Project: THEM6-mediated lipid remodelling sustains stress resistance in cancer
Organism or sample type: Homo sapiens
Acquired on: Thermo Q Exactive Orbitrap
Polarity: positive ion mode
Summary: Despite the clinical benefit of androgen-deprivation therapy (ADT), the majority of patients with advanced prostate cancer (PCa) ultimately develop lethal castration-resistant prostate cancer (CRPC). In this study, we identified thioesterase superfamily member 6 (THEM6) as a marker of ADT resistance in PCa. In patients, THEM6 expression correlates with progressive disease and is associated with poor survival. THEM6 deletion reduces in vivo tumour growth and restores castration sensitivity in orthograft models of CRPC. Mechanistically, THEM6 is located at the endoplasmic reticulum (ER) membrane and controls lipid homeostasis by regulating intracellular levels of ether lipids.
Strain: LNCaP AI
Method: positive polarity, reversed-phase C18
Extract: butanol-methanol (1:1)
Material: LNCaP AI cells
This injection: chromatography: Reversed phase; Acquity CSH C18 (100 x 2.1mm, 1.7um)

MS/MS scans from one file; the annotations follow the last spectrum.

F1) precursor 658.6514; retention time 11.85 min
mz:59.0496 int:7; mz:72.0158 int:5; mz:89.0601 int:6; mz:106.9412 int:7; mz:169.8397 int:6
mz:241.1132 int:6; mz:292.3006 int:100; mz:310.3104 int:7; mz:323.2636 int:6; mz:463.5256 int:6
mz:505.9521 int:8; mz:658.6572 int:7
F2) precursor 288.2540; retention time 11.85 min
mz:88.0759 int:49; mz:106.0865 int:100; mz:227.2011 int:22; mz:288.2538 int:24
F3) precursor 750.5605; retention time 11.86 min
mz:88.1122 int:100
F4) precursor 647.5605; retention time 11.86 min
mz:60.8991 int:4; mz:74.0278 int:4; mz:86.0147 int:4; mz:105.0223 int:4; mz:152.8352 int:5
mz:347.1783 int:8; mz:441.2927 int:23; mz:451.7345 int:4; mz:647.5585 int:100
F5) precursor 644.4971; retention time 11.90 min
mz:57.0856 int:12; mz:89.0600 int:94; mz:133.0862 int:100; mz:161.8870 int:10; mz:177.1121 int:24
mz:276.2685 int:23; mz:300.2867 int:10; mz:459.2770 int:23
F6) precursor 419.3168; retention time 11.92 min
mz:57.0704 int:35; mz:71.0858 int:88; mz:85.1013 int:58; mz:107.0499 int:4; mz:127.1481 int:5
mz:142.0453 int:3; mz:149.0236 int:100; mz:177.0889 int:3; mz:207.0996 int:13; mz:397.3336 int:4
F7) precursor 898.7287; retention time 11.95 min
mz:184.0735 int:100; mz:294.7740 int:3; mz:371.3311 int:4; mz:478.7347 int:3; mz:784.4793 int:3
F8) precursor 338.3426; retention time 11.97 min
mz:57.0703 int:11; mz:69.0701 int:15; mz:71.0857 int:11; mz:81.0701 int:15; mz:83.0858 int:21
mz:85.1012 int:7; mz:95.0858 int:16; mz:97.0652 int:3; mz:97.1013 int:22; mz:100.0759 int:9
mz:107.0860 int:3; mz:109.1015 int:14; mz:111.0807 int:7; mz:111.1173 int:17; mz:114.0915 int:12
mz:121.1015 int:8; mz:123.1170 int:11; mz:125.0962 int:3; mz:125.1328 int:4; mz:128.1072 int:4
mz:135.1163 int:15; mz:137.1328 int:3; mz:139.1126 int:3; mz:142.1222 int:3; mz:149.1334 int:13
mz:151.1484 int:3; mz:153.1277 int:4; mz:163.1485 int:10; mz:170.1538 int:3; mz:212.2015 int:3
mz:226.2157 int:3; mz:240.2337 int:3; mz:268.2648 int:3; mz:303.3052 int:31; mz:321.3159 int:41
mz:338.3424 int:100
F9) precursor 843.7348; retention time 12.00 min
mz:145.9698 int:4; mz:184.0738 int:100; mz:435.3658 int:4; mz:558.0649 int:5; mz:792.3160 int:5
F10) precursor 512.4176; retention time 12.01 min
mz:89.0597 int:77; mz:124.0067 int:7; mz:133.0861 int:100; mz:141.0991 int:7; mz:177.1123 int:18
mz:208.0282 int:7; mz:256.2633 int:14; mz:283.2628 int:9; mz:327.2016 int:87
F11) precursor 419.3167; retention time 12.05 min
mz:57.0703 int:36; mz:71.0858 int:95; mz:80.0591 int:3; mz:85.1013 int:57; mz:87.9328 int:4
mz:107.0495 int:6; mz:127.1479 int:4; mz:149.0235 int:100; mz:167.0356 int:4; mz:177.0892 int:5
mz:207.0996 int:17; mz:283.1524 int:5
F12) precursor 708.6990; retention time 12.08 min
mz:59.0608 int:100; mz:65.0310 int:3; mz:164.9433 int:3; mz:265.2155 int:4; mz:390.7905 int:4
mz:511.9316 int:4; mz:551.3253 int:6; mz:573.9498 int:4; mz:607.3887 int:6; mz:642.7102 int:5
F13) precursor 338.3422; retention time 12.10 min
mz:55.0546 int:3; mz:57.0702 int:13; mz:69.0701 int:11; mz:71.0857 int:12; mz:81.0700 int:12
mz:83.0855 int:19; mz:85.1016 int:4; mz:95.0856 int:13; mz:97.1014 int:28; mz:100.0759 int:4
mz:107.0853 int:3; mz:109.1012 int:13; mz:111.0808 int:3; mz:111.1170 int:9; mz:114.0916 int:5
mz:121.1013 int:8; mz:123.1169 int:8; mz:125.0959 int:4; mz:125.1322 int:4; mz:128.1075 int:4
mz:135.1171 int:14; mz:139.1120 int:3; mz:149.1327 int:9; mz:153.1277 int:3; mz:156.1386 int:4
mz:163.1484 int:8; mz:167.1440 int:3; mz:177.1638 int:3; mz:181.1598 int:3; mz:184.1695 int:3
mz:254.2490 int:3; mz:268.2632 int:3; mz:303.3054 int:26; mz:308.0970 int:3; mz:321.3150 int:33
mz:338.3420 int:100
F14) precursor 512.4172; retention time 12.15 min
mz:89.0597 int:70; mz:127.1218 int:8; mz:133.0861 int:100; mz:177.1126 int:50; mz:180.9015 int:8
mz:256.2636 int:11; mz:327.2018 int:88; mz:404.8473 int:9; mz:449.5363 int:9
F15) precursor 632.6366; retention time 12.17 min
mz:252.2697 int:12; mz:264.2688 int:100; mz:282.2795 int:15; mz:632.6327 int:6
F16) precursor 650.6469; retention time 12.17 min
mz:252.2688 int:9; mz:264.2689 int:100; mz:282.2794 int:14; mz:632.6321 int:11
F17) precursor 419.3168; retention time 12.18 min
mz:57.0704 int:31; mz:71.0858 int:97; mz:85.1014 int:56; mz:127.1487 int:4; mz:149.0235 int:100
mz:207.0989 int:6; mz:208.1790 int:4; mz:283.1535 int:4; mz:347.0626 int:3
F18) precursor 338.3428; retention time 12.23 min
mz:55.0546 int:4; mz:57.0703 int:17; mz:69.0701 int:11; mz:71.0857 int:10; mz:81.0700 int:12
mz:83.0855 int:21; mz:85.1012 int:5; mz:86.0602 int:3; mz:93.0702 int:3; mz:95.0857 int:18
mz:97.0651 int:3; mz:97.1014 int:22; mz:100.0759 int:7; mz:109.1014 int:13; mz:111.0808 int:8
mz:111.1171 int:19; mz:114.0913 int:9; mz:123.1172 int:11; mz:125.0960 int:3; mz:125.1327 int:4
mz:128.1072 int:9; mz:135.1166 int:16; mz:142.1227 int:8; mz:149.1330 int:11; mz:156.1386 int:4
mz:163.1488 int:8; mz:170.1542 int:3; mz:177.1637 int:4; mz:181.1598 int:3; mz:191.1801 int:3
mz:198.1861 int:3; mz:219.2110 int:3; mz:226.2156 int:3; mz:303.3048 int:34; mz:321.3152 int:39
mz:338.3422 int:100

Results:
F1 (658.6514): Composition C44H84NO2+; not identified further. Class: Sphingolipids. Estimated probability 0.99.
Fragment ions: 59.0496: C3H7O+; 292.3006: C20H38N+; 310.3104: C20H40NO+; 463.5256: C33H67+; 658.6572: C44H84NO2+ (precursor)
F2 (288.2540): Lauryl diethanolamide, CCCCCCCCCCCC(=O)N(CCO)CCO or a close isomer (C16H33NO3, [M+H]+). Class: Fatty Acyls.
Ranked candidates for C16H33NO3 [M+H]+: Lauryl diethanolamide, CCCCCCCCCCCC(=O)N(CCO)CCO 16%; none of these 84%
Fragment ions: 88.0759: C4H10NO+; 106.0865: C4H12NO2+; 227.2011: C14H27O2+ (C2H7NO lost); 288.2538: C16H34NO3+ (precursor)
F3 (750.5605): Unassigned.
F4 (647.5605): No annotation.
F5 (644.4971): Composition C32H70NO11+; not identified further. Class: Organooxygen compounds.
Fragment ions: 89.0600: C4H9O2+; 133.0862: C6H13O3+; 177.1121: C8H17O4+; 276.2685: C19H34N+
F6 (419.3168): C26H43O4+ fits the precursor and fragments; [M+H]+ of C26H42O4. Structure not assigned.
Fragment ions: 57.0704: C4H9+; 71.0858: C5H11+; 85.1013: C6H13+; 127.1481: C9H19+; 149.0236: C8H5O3+
F7 (898.7287): Lipid: PC 44:2 (C52H100NO8P, [M+H]+).
Fragment ions: 184.0735: C5H15NO4P+
F8 (338.3426): Composition C22H44NO+; not identified further. Class: Fatty Acyls. Possibly formed in the source. Estimated probability 1.00.
Fragment ions: 57.0703: C4H9+; 69.0701: C5H9+; 71.0857: C5H11+; 81.0701: C6H9+; 83.0858: C6H11+; 85.1012: C6H13+; 95.0858: C7H11+; 97.0652: C6H9O+; 97.1013: C7H13+; 100.0759: C5H10NO+; 107.0860: C8H11+; 109.1015: C8H13+; 111.0807: C7H11O+; 111.1173: C8H15+; 114.0915: C6H12NO+; 121.1015: C9H13+; 123.1170: C9H15+; 125.0962: C8H13O+; 125.1328: C9H17+; 128.1072: C7H14NO+; 135.1163: C10H15+; 137.1328: C10H17+; 139.1126: C9H15O+; 142.1222: C8H16NO+; 149.1334: C11H17+; 151.1484: C11H19+; 153.1277: C10H17O+; 163.1485: C12H19+; 170.1538: C10H20NO+; 212.2015: C13H26NO+; 240.2337: C15H30NO+ (C7H14 lost); 268.2648: C17H34NO+ (C5H10 lost); 303.3052: C22H39+ (H2O + NH3 lost); 321.3159: C22H41O+ (NH3 lost); 338.3424: C22H44NO+ (precursor)
F9 (843.7348): sphingomyelin; SM 44:1;O2; C49H99N2O6P; [M+H]+. Only the total of carbons and double bonds is known.
Fragment ions: 184.0738: C5H15NO4P+
F10 (512.4176): C26H58NO8+; most likely C26H54O8 as [M+NH4]+. No structure assigned. Class: Organooxygen compounds. Estimated probability 0.94.
Ranked candidates for C26H54O8 [M+NH4]+: Dodecylheptaglycol, CCCCCCCCCCCCOCCOCCOCCOCCOCCOCCOCCO 30%; CCCCCCCCCCC(C)OCCOCCOCCOCCOCCOCCOCCO (in silico) 5%; none of these 65%
Fragment ions: 89.0597: C4H9O2+; 133.0861: C6H13O3+; 177.1123: C8H17O4+; 256.2633: C16H34NO+; 327.2016: C14H31O8+
F11 (419.3167): Precursor ion composition C26H43O4+; no structure assigned.
Fragment ions: 57.0703: C4H9+; 71.0858: C5H11+; 85.1013: C6H13+; 107.0495: C7H7O+; 127.1479: C9H19+; 149.0235: C8H5O3+
F12 (708.6990): No annotation.
F13 (338.3422): Composition C22H44NO+; not identified further. Class: Fatty Acyls. Possibly formed in the source. Estimated probability 1.00.
Fragment ions: 55.0546: C4H7+; 57.0702: C4H9+; 69.0701: C5H9+; 71.0857: C5H11+; 81.0700: C6H9+; 83.0855: C6H11+; 85.1016: C6H13+; 95.0856: C7H11+; 97.1014: C7H13+; 100.0759: C5H10NO+; 107.0853: C8H11+; 109.1012: C8H13+; 111.0808: C7H11O+; 111.1170: C8H15+; 114.0916: C6H12NO+; 121.1013: C9H13+; 123.1169: C9H15+; 125.0959: C8H13O+; 125.1322: C9H17+; 128.1075: C7H14NO+; 135.1171: C10H15+; 139.1120: C9H15O+; 149.1327: C11H17+; 153.1277: C10H17O+; 156.1386: C9H18NO+; 163.1484: C12H19+; 167.1440: C11H19O+; 177.1638: C13H21+; 181.1598: C12H21O+; 184.1695: C11H22NO+; 254.2490: C16H32NO+ (C6H12 lost); 268.2632: C17H34NO+ (C5H10 lost); 303.3054: C22H39+ (H2O + NH3 lost); 321.3150: C22H41O+ (NH3 lost); 338.3420: C22H44NO+ (precursor)
F14 (512.4172): C26H58NO8+; most likely C26H54O8 as [M+NH4]+. No structure assigned. Class: Organooxygen compounds.
Ranked candidates for C26H54O8 [M+NH4]+: Dodecylheptaglycol, CCCCCCCCCCCCOCCOCCOCCOCCOCCOCCOCCO 30%; CCCCCCCCCCC(C)OCCOCCOCCOCCOCCOCCOCCO (in silico) 5%; none of these 65%
Fragment ions: 89.0597: C4H9O2+; 133.0861: C6H13O3+; 177.1126: C8H17O4+; 256.2636: C16H34NO+; 327.2018: C14H31O8+
F15 (632.6366): [M+H-H2O]+ of Cer 18:1;O2/24:0, C42H83NO3 (rule-based lipid annotation).
Fragment ions: 252.2697: C17H34N+; 264.2688: C18H34N+; 282.2795: C18H36NO+; 632.6327: C42H82NO2+ (precursor)
F16 (650.6469): Level 3: Cer 18:1;O2/24:0 | C42H83NO3 | [M+H]+.
Fragment ions: 252.2688: C17H34N+; 264.2689: C18H34N+; 282.2794: C18H36NO+; 632.6321: C42H82NO2+ (H2O lost)
F17 (419.3168): C26H43O4+ fits the precursor and fragments; [M+H]+ of C26H42O4. Structure not assigned.
Fragment ions: 57.0704: C4H9+; 71.0858: C5H11+; 85.1014: C6H13+; 149.0235: C8H5O3+
F18 (338.3428): Composition C22H44NO+; not identified further. Class: Fatty Acyls. Possibly formed in the source.
Fragment ions: 55.0546: C4H7+; 57.0703: C4H9+; 69.0701: C5H9+; 71.0857: C5H11+; 81.0700: C6H9+; 83.0855: C6H11+; 85.1012: C6H13+; 86.0602: C4H8NO+; 93.0702: C7H9+; 95.0857: C7H11+; 97.0651: C6H9O+; 97.1014: C7H13+; 100.0759: C5H10NO+; 109.1014: C8H13+; 111.0808: C7H11O+; 111.1171: C8H15+; 114.0913: C6H12NO+; 123.1172: C9H15+; 125.0960: C8H13O+; 125.1327: C9H17+; 128.1072: C7H14NO+; 135.1166: C10H15+; 142.1227: C8H16NO+; 149.1330: C11H17+; 156.1386: C9H18NO+; 163.1488: C12H19+; 170.1542: C10H20NO+; 177.1637: C13H21+; 181.1598: C12H21O+; 198.1861: C12H24NO+; 303.3048: C22H39+ (H2O + NH3 lost); 321.3152: C22H41O+ (NH3 lost); 338.3422: C22H44NO+ (precursor)
